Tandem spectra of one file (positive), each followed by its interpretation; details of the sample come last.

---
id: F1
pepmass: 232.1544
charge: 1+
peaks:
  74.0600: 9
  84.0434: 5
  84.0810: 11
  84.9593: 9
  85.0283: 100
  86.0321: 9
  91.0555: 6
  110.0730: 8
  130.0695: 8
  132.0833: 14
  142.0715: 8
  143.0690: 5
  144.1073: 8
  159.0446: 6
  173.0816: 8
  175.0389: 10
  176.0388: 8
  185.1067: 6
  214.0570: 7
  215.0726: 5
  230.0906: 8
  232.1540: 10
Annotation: Composition C11H22NO4+; not identified further. Retention 0.7 min.
Fragment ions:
- 232.1540 precursor
- 143.0690 C7H11O3+ loss of C4H11NO
- 85.0283 C4H5O2+ loss of C7H17NO2
- 84.0810 C5H10N+ loss of C6H12O4
- 84.0434 C4H6NO+ loss of C7H16O3
- 74.0600 C3H8NO+ loss of C8H14O3

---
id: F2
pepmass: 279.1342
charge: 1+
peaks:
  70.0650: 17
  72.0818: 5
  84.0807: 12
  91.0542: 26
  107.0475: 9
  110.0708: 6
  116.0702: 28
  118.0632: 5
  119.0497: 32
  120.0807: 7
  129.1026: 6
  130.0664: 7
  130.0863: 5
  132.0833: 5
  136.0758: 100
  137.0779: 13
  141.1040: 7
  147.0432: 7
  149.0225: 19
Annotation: tyrosyl-proline, NC(Cc1ccc(O)cc1)C(=O)N1CCCC1C(=O)O or a close isomer (C14H18N2O4, [M+H]+). Class: Carboxylic acids and derivatives. Retention 0.7 min.
Structure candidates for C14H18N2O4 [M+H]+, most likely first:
- tyrosyl-proline, NC(Cc1ccc(O)cc1)C(=O)N1CCCC1C(=O)O 0.92
- none of these 0.08
Fragment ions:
- 149.0225 C8H5O3+ loss of C6H14N2O
- 147.0432 C9H7O2+ loss of C5H12N2O2
- 136.0758 C8H10NO+ loss of C6H9NO3
- 130.0863 C6H12NO2+ loss of C8H7NO2
- 129.1026 C6H13N2O+ loss of C8H6O3
- 120.0807 C8H10N+ loss of C6H9NO4
- 119.0497 C8H7O+ loss of C6H12N2O3
- 116.0702 C5H10NO2+ loss of C9H9NO2
- 91.0542 C7H7+ loss of C7H12N2O4
- 84.0807 C5H10N+ loss of C9H9NO4
- 70.0650 C4H8N+

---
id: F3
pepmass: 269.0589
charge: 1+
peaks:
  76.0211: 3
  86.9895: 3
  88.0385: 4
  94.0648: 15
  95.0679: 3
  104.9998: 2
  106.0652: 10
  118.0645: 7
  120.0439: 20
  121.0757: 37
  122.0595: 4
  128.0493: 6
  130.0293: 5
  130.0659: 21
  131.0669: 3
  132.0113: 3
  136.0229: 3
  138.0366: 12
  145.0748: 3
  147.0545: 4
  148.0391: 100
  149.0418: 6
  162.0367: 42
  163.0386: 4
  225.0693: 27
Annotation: Ion C11H13N2O4S+, likely [M+H]+ of C11H12N2O4S; structure open. Class: Carboxylic acids and derivatives. Retention 0.9 min.
Fragment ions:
- 225.0693 C10H13N2O2S+ loss of CO2
- 162.0367 C9H8NS+ loss of C2H5NO4
- 148.0391 C8H6NO2+ loss of C3H7NO2S
- 147.0545 C8H7N2O+ loss of C3H6O3S
- 138.0366 C7H8NS+ loss of C4H5NO4
- 128.0493 C9H6N+ loss of C2H7NO4S
- 121.0757 C7H9N2+ loss of C4H4O4S
- 120.0439 C7H6NO+ loss of C4H7NO3S
- 118.0645 C8H8N+ loss of C3H5NO4S
- 106.0652 C7H8N+ loss of C4H5NO4S
- 94.0648 C6H8N+ loss of C5H5NO4S

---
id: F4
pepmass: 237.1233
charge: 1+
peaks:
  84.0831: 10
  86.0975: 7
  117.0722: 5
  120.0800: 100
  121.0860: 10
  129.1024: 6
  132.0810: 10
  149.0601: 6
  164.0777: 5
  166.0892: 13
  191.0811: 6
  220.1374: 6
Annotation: Ion C12H17N2O3+, likely [M+H]+ of C12H16N2O3; structure open. Retention 1.0 min.
Structure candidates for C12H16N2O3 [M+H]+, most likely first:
- 2-(ethylcarbamoylamino)-3-phenylpropanoic acid, CCNC(=O)NC(Cc1ccccc1)C(=O)O 0.14
- Ala-phe, CC(N)C(=O)NC(Cc1ccccc1)C(=O)O 0.11
- beta-Ala-Phe, NCCC(=O)NC(Cc1ccccc1)C(=O)O 0.05
- none of these 0.70
Fragment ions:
- 191.0811 C10H11N2O2+ loss of C2H6O
- 149.0601 C9H9O2+ loss of C3H8N2O
- 132.0810 C9H10N+ loss of C3H7NO3
- 129.1024 C6H13N2O+ loss of C6H4O2
- 120.0800 C8H10N+ loss of C4H7NO3

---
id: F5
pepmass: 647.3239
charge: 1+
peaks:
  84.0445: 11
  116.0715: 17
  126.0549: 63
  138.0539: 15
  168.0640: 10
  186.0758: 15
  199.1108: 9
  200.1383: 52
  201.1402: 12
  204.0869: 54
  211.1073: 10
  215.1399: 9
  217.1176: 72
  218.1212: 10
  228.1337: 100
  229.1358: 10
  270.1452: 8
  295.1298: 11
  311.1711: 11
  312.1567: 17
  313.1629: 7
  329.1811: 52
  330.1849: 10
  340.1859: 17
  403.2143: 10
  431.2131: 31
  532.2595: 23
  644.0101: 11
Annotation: Ion C27H47N6O12+, likely [M+H]+ of C27H46N6O12; structure open. Retention 2.1 min.
Structure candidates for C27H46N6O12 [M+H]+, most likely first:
- CC(=O)NC1C(NC(=O)CC(N)C(=O)NC(CC(C)C)C(=O)NC(C(=O)N2CCCC2C(=O)O)C(C)O)OC(CO)C(O)C1O (in silico) 0.14
- none of these 0.86
Fragment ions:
- 532.2595 C22H38N5O10+ loss of C5H9NO2
- 403.2143 C12H31N6O9+
- 340.1859 C16H26N3O5+
- 311.1711 C14H23N4O4+
- 295.1298 C15H15N6O+
- 270.1452 C12H20N3O4+
- 228.1337 C10H18N3O3+
- 217.1176 C9H17N2O4+
- 211.1073 C10H15N2O3+
- 200.1383 C9H18N3O2+
- 199.1108 C14H15O+
- 186.0758 C8H12NO4+
- 138.0539 C7H8NO2+
- 126.0549 C6H8NO2+
- 84.0445 C4H6NO+

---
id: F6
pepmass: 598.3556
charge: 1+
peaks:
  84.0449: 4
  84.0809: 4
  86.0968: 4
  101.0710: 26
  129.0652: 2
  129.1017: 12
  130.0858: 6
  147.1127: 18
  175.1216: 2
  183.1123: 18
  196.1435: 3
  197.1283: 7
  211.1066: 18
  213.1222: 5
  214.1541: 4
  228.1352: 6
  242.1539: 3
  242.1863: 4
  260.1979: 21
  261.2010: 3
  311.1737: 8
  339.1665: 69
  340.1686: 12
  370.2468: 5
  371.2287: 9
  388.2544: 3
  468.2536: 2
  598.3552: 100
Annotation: Ion C27H48N7O8+, likely [M+H]+ of C27H47N7O8; structure open. Class: Polypeptides. Retention 2.8 min.
Structure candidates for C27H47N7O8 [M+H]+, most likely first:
- CC(C)CC(NC(=O)C(CCC(N)=O)NC(=O)C(NC(=O)C1CCC(=O)N1)C(C)C)C(=O)NC(CCCCN)C(=O)O (in silico) 0.08
- CCC(C)C(NC(=O)C(CCC(N)=O)NC(=O)C(NC(=O)C1CCC(=O)N1)C(C)C)C(=O)NC(CCCCN)C(=O)O (in silico) 0.05
- none of these 0.87
Fragment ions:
- 598.3552 precursor
- 371.2287 C17H31N4O5+
- 339.1665 C15H23N4O5+
- 242.1863 C12H24N3O2+
- 242.1539 C16H20NO+
- 214.1541 C10H20N3O2+
- 213.1222 C10H17N2O3+
- 211.1066 C10H15N2O3+
- 197.1283 C10H17N2O2+
- 183.1123 C9H15N2O2+
- 147.1127 C6H15N2O2+
- 130.0858 C6H12NO2+
- 129.1017 C6H13N2O+
- 101.0710 C4H9N2O+
- 86.0968 C5H12N+
- 84.0809 C5H10N+
- 84.0449 C4H6NO+

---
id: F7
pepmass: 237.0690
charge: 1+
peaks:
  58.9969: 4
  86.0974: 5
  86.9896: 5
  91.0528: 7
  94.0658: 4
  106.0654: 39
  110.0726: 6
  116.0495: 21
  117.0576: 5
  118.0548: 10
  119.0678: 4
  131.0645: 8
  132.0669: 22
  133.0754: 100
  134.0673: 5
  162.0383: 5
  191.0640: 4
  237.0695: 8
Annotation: Composition C11H13N2O2S+; not identified further. Retention 3.0 min.
Structure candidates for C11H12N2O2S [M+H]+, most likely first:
- COC(=O)c1sc2nc(C)cc(C)c2c1N 0.10
- none of these 0.90
Fragment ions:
- 237.0695 precursor
- 133.0754 C8H9N2+ loss of C3H4O2S
- 116.0495 C8H6N+ loss of C3H7NO2S
- 106.0654 C7H8N+ loss of C4H5NO2S
- 86.9896 C3H3OS+ loss of C8H10N2O

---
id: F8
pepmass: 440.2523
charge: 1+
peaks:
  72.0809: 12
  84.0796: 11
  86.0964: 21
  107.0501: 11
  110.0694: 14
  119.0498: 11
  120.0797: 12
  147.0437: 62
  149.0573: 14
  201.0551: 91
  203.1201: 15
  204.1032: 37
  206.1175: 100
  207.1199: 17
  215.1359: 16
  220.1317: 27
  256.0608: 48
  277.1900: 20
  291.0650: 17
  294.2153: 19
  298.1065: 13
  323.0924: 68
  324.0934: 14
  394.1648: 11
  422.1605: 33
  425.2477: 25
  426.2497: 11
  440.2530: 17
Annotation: Ion C25H34N3O4+, likely [M+H]+ of C25H33N3O4; structure open. Retention 3.3 min.
Structure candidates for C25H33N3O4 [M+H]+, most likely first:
- O=C(C=Cc1ccc(O)cc1)NCCCNCCCCNC(=O)CCc1ccc(O)cc1 (in silico) 0.09
- NCCCCN(CCCNC(=O)C=Cc1ccc(O)cc1)C(=O)CCc1ccc(O)cc1 (in silico) 0.03
- none of these 0.88
Fragment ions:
- 440.2530 precursor
- 298.1065 C17H16NO4+ loss of C8H18N2
- 277.1900 C16H25N2O2+ loss of C9H9NO2
- 256.0608 C14H10NO4+ loss of C11H24N2
- 206.1175 C12H16NO2+
- 201.0551 C12H9O3+
- 149.0573 C7H7N3O+•
- 147.0437 C9H7O2+
- 120.0797 C8H10N+
- 119.0498 C8H7O+
- 86.0964 C5H12N+
- 72.0809 C4H10N+

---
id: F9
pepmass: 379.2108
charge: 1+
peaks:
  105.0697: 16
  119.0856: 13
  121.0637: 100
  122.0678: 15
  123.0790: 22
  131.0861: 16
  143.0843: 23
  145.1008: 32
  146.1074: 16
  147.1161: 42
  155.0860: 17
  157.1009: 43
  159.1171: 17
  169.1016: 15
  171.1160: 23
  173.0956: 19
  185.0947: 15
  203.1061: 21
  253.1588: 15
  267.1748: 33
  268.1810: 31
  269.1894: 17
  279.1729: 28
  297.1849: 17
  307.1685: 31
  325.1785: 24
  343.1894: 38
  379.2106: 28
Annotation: Ion C21H31O6+, likely [M+H]+ of C21H30O6; structure open. Retention 3.6 min.
Structure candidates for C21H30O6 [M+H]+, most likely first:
- CC12CCC(=O)C=C1CCC1C2C(O)CC2(C)C1CCC2(O)C(=O)C(O)O 0.14
- 18-hydroxycortisol, CC12CCC(=O)C=C1CCC1C2C(O)CC2(CO)C1CCC2(O)C(=O)CO 0.08
- CC12CCC(=O)C=C1CC(O)C1C2C(O)CC2(C)C1CCC2(O)C(=O)CO 0.05
- CC12CCC(=O)C=C1CCC1C2C(O)CC23COC(O)(CO)C2(O)CCC13 0.05
- CC12CCC(=O)C=C1CCC1C2C(O)CC2(C)C(O)(C(=O)CO)CCC12O 0.04
- none of these 0.64
Fragment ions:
- 379.2106 precursor
- 343.1894 C21H27O4+ loss of 2 H2O
- 325.1785 C21H25O3+ loss of 3 H2O
- 307.1685 C21H23O2+ loss of H8O4
- 297.1849 C20H25O2+ loss of CH6O4
- 279.1729 C20H23O+ loss of CH8O5
- 269.1894 C19H25O+ loss of C2H6O5
- 268.1810 C19H24O+•
- 253.1588 C18H21O+ loss of C3H10O5
- 203.1061 C13H15O2+ loss of C8H16O4
- 173.0956 C12H13O+
- 171.1160 C13H15+
- 169.1016 C13H13+
- 159.1171 C12H15+
- 157.1009 C12H13+
- 155.0860 C12H11+
- 147.1161 C11H15+
- 145.1008 C11H13+
- 143.0843 C11H11+
- 131.0861 C10H11+
- 121.0637 C8H9O+
- 119.0856 C9H11+
- 105.0697 C8H9+

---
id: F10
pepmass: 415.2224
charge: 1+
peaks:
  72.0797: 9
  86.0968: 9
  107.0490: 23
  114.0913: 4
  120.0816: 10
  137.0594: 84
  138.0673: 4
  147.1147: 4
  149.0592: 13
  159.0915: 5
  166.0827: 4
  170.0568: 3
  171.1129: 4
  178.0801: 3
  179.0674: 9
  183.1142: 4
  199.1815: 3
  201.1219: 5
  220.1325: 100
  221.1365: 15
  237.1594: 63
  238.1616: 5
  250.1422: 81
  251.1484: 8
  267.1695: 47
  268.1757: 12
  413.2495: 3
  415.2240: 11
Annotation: Ion C23H31N2O5+, likely [M+H]+ of C23H30N2O5; structure open. Retention 3.6 min.
Structure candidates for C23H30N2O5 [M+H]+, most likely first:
- COc1cc(CCC(=O)NCCCCNC(=O)CCc2ccc(O)cc2)ccc1O (in silico) 0.20
- none of these 0.80
Fragment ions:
- 415.2240 precursor
- 267.1695 C14H23N2O3+ loss of C9H8O2
- 237.1594 C13H21N2O2+ loss of C10H10O3
- 220.1325 C13H18NO2+ loss of C10H13NO3
- 159.0915 C10H11N2+
- 149.0592 C9H9O2+
- 137.0594 C8H9O2+
- 114.0913 C6H12NO+
- 107.0490 C7H7O+
- 86.0968 C5H12N+
- 72.0797 C4H10N+

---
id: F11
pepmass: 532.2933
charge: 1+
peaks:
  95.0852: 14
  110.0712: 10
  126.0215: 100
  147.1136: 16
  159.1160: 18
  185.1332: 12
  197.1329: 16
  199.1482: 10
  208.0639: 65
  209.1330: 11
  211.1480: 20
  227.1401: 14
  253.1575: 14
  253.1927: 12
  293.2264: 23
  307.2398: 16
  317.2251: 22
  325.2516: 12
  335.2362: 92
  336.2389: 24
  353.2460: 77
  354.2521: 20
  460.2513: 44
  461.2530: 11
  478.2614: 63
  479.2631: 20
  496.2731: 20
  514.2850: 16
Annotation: Ion C26H46NO8S+, likely [M+H]+ of C26H45NO8S; structure open. Retention 3.7 min.
Structure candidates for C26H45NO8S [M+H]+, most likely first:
- CC(CCC(=O)NCCS(=O)(=O)O)C1CCC2(O)C3C(O)CC4CC(O)CC(O)C4(C)C3CCC12C 0.04
- CC(CCC(=O)NCCS(=O)(=O)O)C1CCC2C3C(O)C(O)C4CC(O)CCC4(C)C3CC(O)C12C (in silico) 0.03
- CC(CCC(=O)NCCS(=O)(=O)O)C1C(O)CC2C3C(O)C(O)C4CC(O)CCC4(C)C3CCC21C (in silico) 0.03
- none of these 0.90
Fragment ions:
- 496.2731 C26H42NO6S+ loss of 2 H2O
- 478.2614 C26H40NO5S+ loss of 3 H2O
- 460.2513 C26H38NO4S+ loss of H8O4
- 353.2460 C24H33O2+ loss of C2H13NO6S
- 335.2362 C24H31O+ loss of C2H15NO7S
- 325.2516 C23H33O+
- 317.2251 C24H29+
- 253.1575 C18H21O+
- 211.1480 C16H19+
- 209.1330 C16H17+
- 208.0639 C7H14NO4S+
- 199.1482 C15H19+
- 197.1329 C15H17+
- 159.1160 C12H15+
- 126.0215 C2H8NO3S+
- 95.0852 C7H11+

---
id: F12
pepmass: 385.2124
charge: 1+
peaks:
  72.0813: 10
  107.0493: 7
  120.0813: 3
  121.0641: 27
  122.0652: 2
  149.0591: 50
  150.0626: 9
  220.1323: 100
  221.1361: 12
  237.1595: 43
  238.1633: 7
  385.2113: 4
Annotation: Composition C22H29N2O4+; not identified further. Retention 3.8 min.
Fragment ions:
- 385.2113 precursor
- 237.1595 C13H21N2O2+ loss of C9H8O2
- 220.1323 C13H18NO2+ loss of C9H11NO2
- 149.0591 C9H9O2+
- 121.0641 C8H9O+
- 107.0493 C7H7O+
- 72.0813 C4H10N+

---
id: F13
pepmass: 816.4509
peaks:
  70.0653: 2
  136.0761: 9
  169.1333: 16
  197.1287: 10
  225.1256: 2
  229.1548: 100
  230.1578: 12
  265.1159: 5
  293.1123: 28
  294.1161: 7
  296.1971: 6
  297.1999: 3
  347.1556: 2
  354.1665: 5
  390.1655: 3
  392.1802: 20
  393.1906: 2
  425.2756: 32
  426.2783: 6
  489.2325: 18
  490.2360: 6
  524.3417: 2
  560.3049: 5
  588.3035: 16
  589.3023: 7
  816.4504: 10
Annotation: No confident match or formula. Retention 3.9 min.

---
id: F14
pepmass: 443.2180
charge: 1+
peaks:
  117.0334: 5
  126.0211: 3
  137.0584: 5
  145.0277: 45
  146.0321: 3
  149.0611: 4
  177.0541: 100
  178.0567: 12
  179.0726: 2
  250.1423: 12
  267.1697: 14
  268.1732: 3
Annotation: Composition C24H31N2O6+; not identified further. Class: Cinnamic acids and derivatives. Retention 3.9 min.
Fragment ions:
- 267.1697 C14H23N2O3+ loss of C10H8O3
- 250.1423 C14H20NO3+ loss of C10H11NO3
- 177.0541 C10H9O3+
- 145.0277 C9H5O2+
- 117.0334 C8H5O+

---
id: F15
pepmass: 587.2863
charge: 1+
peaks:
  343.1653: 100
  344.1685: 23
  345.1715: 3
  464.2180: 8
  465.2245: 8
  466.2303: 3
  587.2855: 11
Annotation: Ion C33H39N4O6+, likely [M+H]+ of C33H38N4O6; structure open. Retention 4.1 min.
Structure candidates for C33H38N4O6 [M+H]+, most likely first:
- C=CC1=C(C)C(Cc2[nH]c(C=C3N=C(CC4NC(=O)C(C)=C4C=C)C(C)=C3CCC(=O)O)c(CCC(=O)O)c2C)NC1=O (in silico) 0.13
- none of these 0.87
Fragment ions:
- 587.2855 precursor
- 464.2180 C26H30N3O5+ loss of C7H9NO
- 343.1653 C19H23N2O4+

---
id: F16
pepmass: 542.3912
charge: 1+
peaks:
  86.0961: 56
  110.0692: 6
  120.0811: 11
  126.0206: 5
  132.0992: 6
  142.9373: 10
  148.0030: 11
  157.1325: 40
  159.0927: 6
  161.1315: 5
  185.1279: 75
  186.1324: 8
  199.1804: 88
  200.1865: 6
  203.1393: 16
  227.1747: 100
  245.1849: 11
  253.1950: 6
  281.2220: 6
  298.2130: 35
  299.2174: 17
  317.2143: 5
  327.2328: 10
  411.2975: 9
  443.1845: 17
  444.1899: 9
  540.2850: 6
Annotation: Ion C27H52N5O6+, likely [M+H]+ of C27H51N5O6; structure open. Retention 4.1 min.
Fragment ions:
- 281.2220 C16H29N2O2+
- 253.1950 C19H25+
- 245.1849 C12H25N2O3+
- 227.1747 C12H23N2O2+
- 203.1393 C9H19N2O3+
- 199.1804 C11H23N2O+
- 185.1279 C9H17N2O2+
- 161.1315 C12H17+
- 157.1325 C8H17N2O+
- 120.0811 C8H10N+
- 86.0961 C5H12N+

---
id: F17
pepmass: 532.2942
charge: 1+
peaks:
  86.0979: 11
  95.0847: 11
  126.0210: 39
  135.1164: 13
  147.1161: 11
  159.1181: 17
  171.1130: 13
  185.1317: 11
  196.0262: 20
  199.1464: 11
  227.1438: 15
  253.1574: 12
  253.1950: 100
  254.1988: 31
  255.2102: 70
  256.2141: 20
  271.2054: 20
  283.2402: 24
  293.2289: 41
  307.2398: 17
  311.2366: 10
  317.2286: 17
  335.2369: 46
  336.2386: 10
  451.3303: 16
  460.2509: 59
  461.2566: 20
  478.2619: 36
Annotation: Ion C26H46NO8S+, likely [M+H]+ of C26H45NO8S; structure open. Class: Steroids and steroid derivatives. Retention 4.2 min.
Fragment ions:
- 478.2619 C26H40NO5S+ loss of 3 H2O
- 460.2509 C26H38NO4S+ loss of H8O4
- 335.2369 C24H31O+ loss of C2H15NO7S
- 317.2286 C21H33S+
- 293.2289 C19H33S+
- 271.2054 C19H27O+
- 255.2102 C19H27+
- 253.1950 C19H25+
- 253.1574 C18H21O+
- 196.0262 C5H10NO5S+
- 185.1317 C14H17+
- 147.1161 C11H15+
- 135.1164 C10H15+
- 126.0210 C2H8NO3S+
- 95.0847 C7H11+

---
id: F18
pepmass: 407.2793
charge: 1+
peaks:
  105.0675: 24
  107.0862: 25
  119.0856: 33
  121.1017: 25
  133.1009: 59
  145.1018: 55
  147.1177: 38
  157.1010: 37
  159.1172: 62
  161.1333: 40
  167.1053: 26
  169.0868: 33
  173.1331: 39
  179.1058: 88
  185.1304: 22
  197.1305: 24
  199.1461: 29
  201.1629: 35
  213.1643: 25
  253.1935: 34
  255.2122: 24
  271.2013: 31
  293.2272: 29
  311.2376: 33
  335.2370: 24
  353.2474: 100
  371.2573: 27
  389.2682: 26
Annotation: Ion C24H39O5+, likely [M+H]+ of C24H38O5; structure open. Class: Steroids and steroid derivatives. Retention 4.2 min.
Fragment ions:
- 389.2682 C24H37O4+ loss of H2O
- 371.2573 C24H35O3+ loss of 2 H2O
- 353.2474 C24H33O2+ loss of 3 H2O
- 335.2370 C24H31O+ loss of H8O4
- 213.1643 C16H21+ loss of C8H18O5
- 201.1629 C15H21+
- 179.1058 C11H15O2+
- 173.1331 C13H17+
- 159.1172 C12H15+
- 157.1010 C12H13+
- 145.1018 C11H13+
- 133.1009 C10H13+
- 121.1017 C9H13+
- 119.0856 C9H11+
- 107.0862 C8H11+

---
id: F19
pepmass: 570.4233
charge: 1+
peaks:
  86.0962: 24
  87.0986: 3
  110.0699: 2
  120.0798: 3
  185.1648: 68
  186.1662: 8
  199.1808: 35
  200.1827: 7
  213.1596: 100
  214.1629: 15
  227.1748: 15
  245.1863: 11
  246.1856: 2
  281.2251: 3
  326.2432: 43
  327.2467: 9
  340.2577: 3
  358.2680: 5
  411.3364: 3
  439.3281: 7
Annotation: Ion C29H56N5O6+, likely [M+H]+ of C29H55N5O6; structure open. Retention 4.2 min.
Fragment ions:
- 358.2680 C18H36N3O4+
- 326.2432 C17H32N3O3+
- 245.1863 C12H25N2O3+
- 227.1748 C12H23N2O2+
- 213.1596 C11H21N2O2+
- 199.1808 C11H23N2O+
- 185.1648 C10H21N2O+
- 86.0962 C5H12N+

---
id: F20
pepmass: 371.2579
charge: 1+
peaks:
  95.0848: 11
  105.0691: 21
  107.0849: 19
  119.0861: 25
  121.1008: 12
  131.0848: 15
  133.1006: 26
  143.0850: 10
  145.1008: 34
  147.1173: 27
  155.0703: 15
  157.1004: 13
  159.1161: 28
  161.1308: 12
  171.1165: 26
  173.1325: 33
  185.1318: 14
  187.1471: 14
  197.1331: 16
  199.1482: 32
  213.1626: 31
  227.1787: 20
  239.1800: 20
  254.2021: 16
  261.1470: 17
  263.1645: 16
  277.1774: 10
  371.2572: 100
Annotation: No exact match. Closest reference: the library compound, CC(CC(O)C(=O)O)C1CCC2C3C(O)CC4CC(O)CCC4(C)C3CCC12C ([M+H-2H2O]+ 373.2737), shifted by -2.0157 (-H2). 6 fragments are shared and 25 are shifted. Ion formula C24H35O3+. The link is tentative. Retention 4.5 min.
Fragment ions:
- 371.2572 precursor
- 263.1645 C16H23O3+ loss of C8H12
- 261.1470 C16H21O3+ loss of C8H14
- 254.2021 C19H26+•
- 227.1787 C17H23+ loss of C7H12O3
- 213.1626 C16H21+ loss of C8H14O3
- 199.1482 C15H19+ loss of C9H16O3
- 187.1471 C14H19+ loss of C10H16O3
- 185.1318 C14H17+ loss of C10H18O3
- 173.1325 C13H17+ loss of C11H18O3
- 171.1165 C13H15+
- 159.1161 C12H15+
- 157.1004 C12H13+
- 155.0703 C8H11O3+
- 147.1173 C11H15+
- 145.1008 C11H13+
- 143.0850 C11H11+
- 133.1006 C10H13+
- 131.0848 C10H11+
- 121.1008 C9H13+
- 119.0861 C9H11+
- 107.0849 C8H11+
- 105.0691 C8H9+
- 95.0848 C7H11+

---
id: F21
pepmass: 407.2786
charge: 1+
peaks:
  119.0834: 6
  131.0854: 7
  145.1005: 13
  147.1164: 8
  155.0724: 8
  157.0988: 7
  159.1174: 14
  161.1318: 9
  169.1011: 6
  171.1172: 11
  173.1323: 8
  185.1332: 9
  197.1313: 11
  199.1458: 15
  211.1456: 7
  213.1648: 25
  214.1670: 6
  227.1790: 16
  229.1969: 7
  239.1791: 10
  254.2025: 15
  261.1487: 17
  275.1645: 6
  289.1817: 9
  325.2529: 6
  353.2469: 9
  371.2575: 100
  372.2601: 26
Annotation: Composition C24H39O5+; not identified further. Class: Steroids and steroid derivatives. Retention 4.6 min.
Fragment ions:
- 371.2575 C24H35O3+ loss of 2 H2O
- 353.2469 C24H33O2+ loss of 3 H2O
- 325.2529 C23H33O+ loss of CH6O4
- 275.1645 C17H23O3+ loss of C7H16O2
- 261.1487 C16H21O3+ loss of C8H18O2
- 254.2025 C19H26+•
- 227.1790 C17H23+ loss of C7H16O5
- 197.1313 C15H17+
- 173.1323 C13H17+
- 171.1172 C13H15+
- 169.1011 C13H13+
- 161.1318 C12H17+
- 159.1174 C12H15+
- 147.1164 C11H15+
- 145.1005 C11H13+
- 131.0854 C10H11+

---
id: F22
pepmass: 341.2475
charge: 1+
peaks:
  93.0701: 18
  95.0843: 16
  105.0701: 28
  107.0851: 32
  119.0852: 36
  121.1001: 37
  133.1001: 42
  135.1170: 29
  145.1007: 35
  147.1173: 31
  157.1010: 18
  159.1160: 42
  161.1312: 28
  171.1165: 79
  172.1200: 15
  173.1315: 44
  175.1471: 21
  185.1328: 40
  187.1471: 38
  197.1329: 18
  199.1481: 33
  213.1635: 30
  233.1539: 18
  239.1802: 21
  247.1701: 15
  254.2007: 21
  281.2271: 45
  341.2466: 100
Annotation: Composition C23H33O2+; not identified further. Retention 4.8 min.
Fragment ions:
- 341.2466 precursor
- 233.1539 C15H21O2+ loss of C8H12
- 213.1635 C16H21+ loss of C7H12O2
- 199.1481 C15H19+ loss of C8H14O2
- 197.1329 C15H17+ loss of C8H16O2
- 187.1471 C14H19+ loss of C9H14O2
- 185.1328 C14H17+ loss of C9H16O2
- 175.1471 C13H19+ loss of C10H14O2
- 173.1315 C13H17+ loss of C10H16O2
- 171.1165 C13H15+ loss of C10H18O2
- 161.1312 C12H17+ loss of C11H16O2
- 159.1160 C12H15+ loss of C11H18O2
- 157.1010 C12H13+ loss of C11H20O2
- 147.1173 C11H15+ loss of C12H18O2
- 145.1007 C11H13+ loss of C12H20O2
- 135.1170 C10H15+
- 133.1001 C10H13+
- 121.1001 C9H13+
- 119.0852 C9H11+
- 107.0851 C8H11+
- 105.0701 C8H9+
- 93.0701 C7H9+

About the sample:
Source: Mus musculus
MS platform: maXis
This injection: material: feces; treatment: Salmonella infection; method: C18 reverse phase, positive ESI, Bruker maXis Impact; extract: 50% methanol; health: unhealthy (Salmonella infected); sex: female; time: day 15
Study: SEED - Mouse Fecal Samples
Tags: mouse, fecal, CMI, SEED
